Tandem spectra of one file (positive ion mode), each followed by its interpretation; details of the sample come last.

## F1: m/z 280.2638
81.0703|37% "C6H9+"
83.0861|24% "C6H11+"
95.0860|61% "C7H11+"
97.1014|19% "C7H13+"
109.1015|34% "C8H13+"
123.1168|18% "C9H15+"
245.2263|60% "C18H29+"
263.2369|100% "C18H31O+"
264.2400|17%
280.2637|100% "C18H34NO+ (precursor)"
-> The ion is C18H34NO+. Estimated probability 1.00. Retention time: 12.9 min.

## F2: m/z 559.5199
95.0860|12% "C7H11+"
109.1012|9% "C8H13+"
123.1170|7% "C9H15+"
161.1318|5% "C12H17+"
165.1637|6% "C12H21+"
245.2263|16% "C18H29+"
263.2368|40% "C18H31O+"
264.2403|7%
280.2633|100% "C18H34NO+"
281.2668|19%
-> The ion is C36H67N2O2+. Estimated probability 0.97. Retention time: 12.9 min.

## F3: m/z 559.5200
81.0707|7% "C6H9+"
83.0860|5% "C6H11+"
95.0862|9% "C7H11+"
109.1014|11% "C8H13+"
123.1169|5% "C9H15+"
245.2263|18% "C18H29+"
263.2371|38% "C18H31O+"
264.2404|8%
280.2635|100% "C18H34NO+"
281.2666|21%
-> The ion is C36H67N2O2+. Estimated probability 0.97. Retention time: 12.9 min.

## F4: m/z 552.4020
86.0964|8% "C5H12N+"
104.1071|48% "C5H14NO+"
124.9997|8% "C2H6O4P+"
184.0731|100% "C5H15NO4P+"
185.0769|5%
552.4022|83% "C28H59NO7P+ (precursor)"
-> Lipid: LPC 20:0 (C28H58NO7P, [M+H]+). Retention time: 13.5 min.

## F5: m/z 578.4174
86.0969|10% "C5H12N+"
104.1073|43% "C5H14NO+"
109.1014|21% "C8H13+"
124.9996|12% "C2H6O4P+"
184.0735|100% "C5H15NO4P+"
185.0763|6%
421.3696|14% "C27H49O3+"
578.4192|74% "C30H61NO7P+ (precursor)"
-> LPC 22:1, C30H60NO7P, [M+H]+; lysophosphatidylcholine by its class-specific fragments. Double-bond position and branching are not determined. Retention time: 13.7 min.

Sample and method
Sample origin: Ianthella (sponge)
Preparation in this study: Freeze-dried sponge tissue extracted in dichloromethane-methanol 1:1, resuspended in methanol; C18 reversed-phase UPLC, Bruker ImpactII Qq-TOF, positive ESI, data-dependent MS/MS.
Method: C18 reversed phase, positive ESI, Bruker ImpactII Qq-TOF
Extract: dichloromethane-methanol (1:1)
Material: frozen sponge tissue
Setting: Guam
Title: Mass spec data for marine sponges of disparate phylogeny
Keywords: Marine sponge, Natural products
Repository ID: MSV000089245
